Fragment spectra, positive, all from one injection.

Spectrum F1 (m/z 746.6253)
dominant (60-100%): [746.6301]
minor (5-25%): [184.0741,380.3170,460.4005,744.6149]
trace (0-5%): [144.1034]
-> Unknown. RT = 1407 s

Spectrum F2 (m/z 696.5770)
dominant (60-100%): [696.5763 [C41H78NO7+ precursor]]
minor (5-25%): [70.0644 [C4H8N+],104.1064,236.1487 [C10H22NO5+]]
trace (0-5%): [132.1018 [C6H14NO2+],144.1018 [C7H14NO2+]]
-> [M+H]+ of DGTS 31:1, C41H77NO7 (rule-based lipid annotation). RT = 1332 s

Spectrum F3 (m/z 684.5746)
dominant (60-100%): [684.5770 [C40H78NO7+ precursor]]
major (25-60%): [682.5620]
minor (5-25%): [144.1018 [C7H14NO2+],236.1496 [C10H22NO5+],446.3481 [C24H48NO6+],472.3639 [C26H50NO6+],474.3782 [C26H52NO6+]]
trace (0-5%): [85.0277,100.1113 [C6H14N+],162.1127 [C7H16NO3+],428.3374 [C24H46NO5+],454.3528 [C26H48NO5+],456.3690 [C26H50NO5+],460.3662]
-> DGTS or DGTA betaine lipid; DGTS 30:0; C40H77NO7; [M+H]+. RT = 1357 s

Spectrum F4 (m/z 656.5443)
dominant (60-100%): [236.1494 [C10H22NO5+],446.3478 [C24H48NO6+],656.5456 [C38H74NO7+ precursor]]
minor (5-25%): [144.1015 [C7H14NO2+],428.3379 [C24H46NO5+]]
trace (0-5%): [162.1123 [C7H16NO3+],285.2426,384.3484,474.3804 [C26H52NO6+ (C12H22O lost)]]
-> DGTS or DGTA betaine lipid; DGTS 28:0; C38H73NO7; [M+H]+. Only the total of carbons and double bonds is known. RT = 1340 s

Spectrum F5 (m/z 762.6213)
dominant (60-100%): [762.6240 [C46H84NO7+ precursor]]
minor (5-25%): [474.3795 [C26H52NO6+],760.6075]
trace (0-5%): [100.1116 [C6H14N+],144.1017 [C7H14NO2+],184.0735,236.1501,456.3691 [C26H50NO5+],506.3846 [C30H52NO5+],522.3799 [C30H52NO6+],524.3948 [C30H54NO6+]]
-> [M+H]+ of DGTS 36:3, C46H83NO7 (rule-based lipid annotation). RT = 1401 s

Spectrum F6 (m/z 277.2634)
dominant (60-100%): [84.0804 [C5H10N+ (C13H23N lost)],277.2645 [C18H33N2+ precursor]]
major (25-60%): [72.0801 [C4H10N+]]
minor (5-25%): [95.0858 [C7H11+ (C11H22N2 lost)],133.1016 [C10H13+ (C8H20N2 lost)]]
-> C18H33N2+; most likely C18H32N2 as [M+H]+. No structure assigned. Confidence 0.91. RT = 1449 s.
Possible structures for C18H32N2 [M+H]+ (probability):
  CC12CCC3C(CCC4NCCCC43C)C1CCC2N: 0.10
  C=CC=CC(C)(C)CC(C)(C)N1C(C)=C(C)N(C)C1C: 0.05
  not listed: 0.85

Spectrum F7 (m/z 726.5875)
dominant (60-100%): [104.1066 [C5H14NO+],726.5874 [C42H80NO8+ precursor]]
major (25-60%): [132.1018 [C6H14NO2+]]
minor (5-25%): [368.3532 [C23H46NO2+]]
trace (0-5%): [86.0961,178.1080,228.2320 [C14H30NO+]]
-> Ion formula probably C42H80NO8+. RT = 1352 s

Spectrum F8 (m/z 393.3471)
dominant (60-100%): [84.0804 [C5H10N+],393.3480 [C24H45N2O2+ precursor]]
major (25-60%): [72.0802 [C4H10N+],112.1119 [C7H14N+]]
minor (5-25%): [101.1077 [C5H13N2+],344.2960,375.3366 [C24H43N2O+ (H2O lost)]]
trace (0-5%): [136.9312,213.0012,361.3226]
-> Ion formula C24H45N2O2+; adduct and structure open. Confidence 0.99. RT = 1439 s

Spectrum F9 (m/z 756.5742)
dominant (60-100%): [756.5764 [C46H78NO7+ precursor]]
major (25-60%): [754.6171]
minor (5-25%): [144.1017 [C7H14NO2+],236.1494 [C10H22NO5+],380.3166 [C23H42NO3+],736.6081]
trace (0-5%): [70.0640,100.1115 [C6H14N+],116.0702 [C5H10NO2+],428.3369 [C24H46NO5+],446.3487 [C24H48NO6+],474.3791 [C26H52NO6+],498.3794 [C28H52NO6+]]
-> DGTS or DGTA betaine lipid; DGTS 36:6; C46H77NO7; [M+H]+. RT = 1264 s

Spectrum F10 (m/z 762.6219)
dominant (60-100%): [184.0734,762.6249 [C46H84NO7+ precursor]]
major (25-60%): [760.6112]
minor (5-25%): [236.1496 [C10H22NO5+],474.3804 [C26H52NO6+]]
trace (0-5%): [86.0958,144.1021]
-> Lipid: DGTS 36:3 (C46H83NO7, [M+H]+). RT = 1423 s

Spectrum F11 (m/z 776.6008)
dominant (60-100%): [104.1065 [C5H14NO+],776.6023 [C46H82NO8+ precursor]]
major (25-60%): [132.1015 [C6H14NO2+]]
minor (5-25%): [178.1067 [C7H16NO4+],184.0734]
trace (0-5%): [472.3647,500.3966,774.6204]
-> Ion formula probably C46H82NO8+. RT = 1337 s

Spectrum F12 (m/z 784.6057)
dominant (60-100%): [784.6097 [C48H82NO7+ precursor]]
major (25-60%): [763.6270,781.6355]
minor (5-25%): [184.0733,236.1487 [C10H22NO5+],499.3824,501.3976]
trace (0-5%): [104.1062,144.1018 [C7H14NO2+],483.3864]
-> Level 3: DGTS 38:6 | C48H81NO7 | [M+H]+. RT = 1281 s

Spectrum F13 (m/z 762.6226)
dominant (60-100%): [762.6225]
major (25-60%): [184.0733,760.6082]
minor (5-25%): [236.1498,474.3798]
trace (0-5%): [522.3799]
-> No annotation. RT = 1417 s

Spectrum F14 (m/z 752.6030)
dominant (60-100%): [104.1066 [C5H14NO+],752.6027 [C44H82NO8+ precursor]]
minor (5-25%): [132.1014 [C6H14NO2+],184.0739,749.6114]
trace (0-5%): [84.0807 [C5H10N+]]
-> Ion formula probably C44H82NO8+. RT = 1336 s

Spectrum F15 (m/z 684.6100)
dominant (60-100%): [666.6025 [C41H80NO5+ (H2O lost)],682.5967,684.6114 [C41H82NO6+ precursor]]
minor (5-25%): [144.1012 [C7H14NO2+],446.3854 [C25H52NO5+]]
trace (0-5%): [71.0842,81.0691,95.0848,109.1009,130.0858]
-> Formula C41H81NO6 ([M+H]+), rings plus double bonds: 2. No structure assigned. RT = 1265 s

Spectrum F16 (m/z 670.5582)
dominant (60-100%): [236.1496 [C10H22NO5+],670.5628 [C39H76NO7+ precursor]]
major (25-60%): [446.3492,460.3649,668.5837]
minor (5-25%): [144.1016 [C7H14NO2+],162.1122 [C7H16NO3+],428.3387,432.3689 [C24H50NO5+],442.3539 [C25H48NO5+],444.3690 [C25H50NO5+],458.3852 [C26H52NO5+],474.3793 [C26H52NO6+ (C13H24O lost)]]
trace (0-5%): [83.0854]
-> DGTS 29:0, C39H75NO7, [M+H]+; DGTS or DGTA betaine lipid by its class-specific fragments. RT = 1382 s

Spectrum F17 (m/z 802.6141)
dominant (60-100%): [104.1065 [C5H14NO+],802.6176 [C48H84NO8+ precursor]]
major (25-60%): [132.1012 [C6H14NO2+],800.6021]
minor (5-25%): [184.0733 [C9H12O4+•]]
trace (0-5%): [502.4115,697.5453]
-> C48H84NO8+; most likely C48H83NO8 as [M+H]+. No structure assigned. Likely class: Glycerolipids. Confidence 0.95. RT = 1322 s

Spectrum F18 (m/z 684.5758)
dominant (60-100%): [236.1496 [C10H22NO5+],460.3643 [C25H50NO6+],684.5775 [C40H78NO7+ precursor]]
minor (5-25%): [144.1021 [C7H14NO2+],442.3535 [C25H48NO5+],446.3486 [C24H48NO6+],474.3799 [C26H52NO6+]]
trace (0-5%): [95.0849,162.1125 [C7H16NO3+],200.1277,428.3379 [C24H46NO5+],456.3702,682.5984]
-> Level 3: DGTS 30:0 | C40H77NO7 | [M+H]+. Only the total of carbons and double bonds is known. RT = 1414 s

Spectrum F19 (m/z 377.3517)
dominant (60-100%): [84.0804 [C5H10N+],377.3531 [C24H45N2O+ precursor]]
major (25-60%): [72.0801 [C4H10N+]]
minor (5-25%): [85.0835,101.1072 [C5H13N2+],359.3427 [C24H43N2+ (H2O lost)],375.3376]
trace (0-5%): [81.0691,107.0851,135.1163,177.1651]
-> C24H45N2O+; most likely C24H44N2O as [M+H]+. No structure assigned. Likely class: Steroids and steroid derivatives. Confidence 0.90. RT = 1440 s

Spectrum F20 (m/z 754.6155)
dominant (60-100%): [736.6082 [C44H82NO7+ (H2O lost)],752.6019,754.6167 [C44H84NO8+ precursor]]
major (25-60%): [236.1492 [C10H22NO5+],474.3790 [C26H52NO6+],498.3791 [C28H52NO6+]]
minor (5-25%): [144.1017 [C7H14NO2+],456.3696 [C26H50NO5+],480.3703,514.3743 [C28H52NO7+]]
trace (0-5%): [100.1116]
-> C44H84NO8+ fits the precursor and fragments; [M+H]+ of C44H83NO8. Structure not assigned. RT = 1273 s

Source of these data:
Source: Dichothrix
MS platform: impact II
Preparation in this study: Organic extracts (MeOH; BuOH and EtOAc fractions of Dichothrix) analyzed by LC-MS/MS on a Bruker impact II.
Sample metadata: extract: butanol
Project: Sea Urchin Feeding studies
Accession: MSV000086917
